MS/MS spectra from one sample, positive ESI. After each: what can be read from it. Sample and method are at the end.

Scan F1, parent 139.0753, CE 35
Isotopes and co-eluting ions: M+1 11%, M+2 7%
strong (>30%): 43.0177 [C2H3O+] 56.9646
medium (5-30%): 41.0384 [C3H5+] 43.0541 [C3H7+] 55.0540 [C4H7+] 56.9420 72.9369 79.0540 [C6H7+] 91.0539 [C7H7+] 93.0696 [C7H9+] 95.0489 [C6H7O+] 97.0645 [C6H9O+] 122.0916 139.0750 [C8H11O2+ (precursor)]
Call: Ion C8H11O2+, likely [M+H]+ of C8H10O2; structure open. Eluted at 12.5 min.
Ranked candidates for C8H10O2 [M+H]+: 0.36 3-Acetyl-2,5-dimethylfuran, CC(=O)c1cc(C)oc1C | 0.04 2-Acetyl-3,5-dimethylfuran, CC(=O)c1oc(C)cc1C | 0.03 1-(4-methylfuran-2-yl)propan-2-one, CC(=O)Cc1cc(C)co1 | 0.57 something else

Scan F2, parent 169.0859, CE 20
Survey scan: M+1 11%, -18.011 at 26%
strong (>30%): 43.0177 [C2H3O+] 81.0696 [C6H9+] 109.0645 [C7H9O+] 123.0802 [C8H11O+]
medium (5-30%): 69.0696 [C5H9+] 75.0258 95.0852 [C7H11+] 109.1009 111.0438 [C6H7O2+] 123.1166 127.0751 [C7H11O2+] 169.0856 [C9H13O3+ (precursor)]
weak (<5%): 79.0539 [C6H7+] 111.0801
Call: Ion C9H13O3+, likely [M+H]+ of C9H12O3; structure open. Eluted at 12.6 min.
Ranked candidates for C9H12O3 [M+H]+: 0.27 3-methyl-2-(3-oxobutyl)-2H-furan-5-one, CC(=O)CCC1OC(=O)C=C1C | 0.14 3,5-dimethyl-5-(2-oxopropyl)furan-2-one, CC(=O)CC1(C)C=C(C)C(=O)O1 | 0.05 CC(=O)CCC1=C(C)COC1=O (in silico) | 0.54 something else

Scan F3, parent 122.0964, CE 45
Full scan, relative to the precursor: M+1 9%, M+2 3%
strong (>30%): 79.0540 [C6H7+] 122.0962 [C8H12N+ (precursor)]
medium (5-30%): 41.0385 [C3H5+] 42.0337 [C2H4N+] 53.0384 [C4H5+] 56.9646 81.0696 [C6H9+] 106.0649 [C7H8N+] 107.0727 [C7H9N+•]
weak (<5%): 55.0541 65.0384 [C5H5+] 66.0462 77.0383 [C6H5+] 95.0489
Call: Ion C8H12N+, likely [M+H]+ of C8H11N; structure open. Class: Pyridines and derivatives. Eluted at 12.6 min.
Ranked candidates for C8H11N [M+H]+: 0.57 2,4,6-Trimethylpyridine, Cc1cc(C)nc(C)c1 | 0.05 2,3,6-trimethylpyridine, Cc1ccc(C)c(C)n1 | 0.38 something else

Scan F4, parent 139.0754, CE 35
strong (>30%): 43.0177 [C2H3O+] 56.9646
medium (5-30%): 41.0385 [C3H5+] 55.0540 [C4H7+] 56.9421 69.0696 [C5H9+] 72.9369 79.0540 [C6H7+] 91.0540 [C7H7+] 93.0696 [C7H9+] 95.0489 [C6H7O+] 97.0646 [C6H9O+] 122.0917 139.0750 [C8H11O2+ (precursor)]
Call: Ion C8H11O2+, likely [M+H]+ of C8H10O2; structure open. Eluted at 12.6 min.
Ranked candidates for C8H10O2 [M+H]+: 0.36 3-Acetyl-2,5-dimethylfuran, CC(=O)c1cc(C)oc1C | 0.04 2-Acetyl-3,5-dimethylfuran, CC(=O)c1oc(C)cc1C | 0.03 1-(4-methylfuran-2-yl)propan-2-one, CC(=O)Cc1cc(C)co1 | 0.57 something else

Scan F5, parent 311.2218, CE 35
strong (>30%): 67.0540 [C5H7+] 69.0696 [C5H9+] 81.0696 [C6H9+] 93.0697 [C7H9+] 95.0853 [C7H11+] 97.0646 [C6H9O+] 107.0853 [C8H11+] 109.1009 [C8H13+] 111.0438 111.0803 [C7H11O+] 119.0853 [C9H11+] 121.1009 [C9H13+] 123.0801 [C8H11O+] 137.0957
Call: [M+H]+ of C18H30O4. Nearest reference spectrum Sterebin A, CC(=O)C=CC1C(C)(O)C(O)C(O)C2C(C)(C)CCCC21C; the fit is partial, so an isomer is as likely. Compound class: Lipids and lipid-like molecules / Prenol lipids. Eluted at 12.6 min.

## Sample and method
Sample origin: Homo sapiens
Mass spectrometer: Thermo Orbitrap Fusion Lumos Tribrid
Material: CAR-T cells
Method: reversed-phase positive mode
Health: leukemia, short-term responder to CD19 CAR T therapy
Treatment: untreated control
Sample: outcome: Short term responders
Dataset: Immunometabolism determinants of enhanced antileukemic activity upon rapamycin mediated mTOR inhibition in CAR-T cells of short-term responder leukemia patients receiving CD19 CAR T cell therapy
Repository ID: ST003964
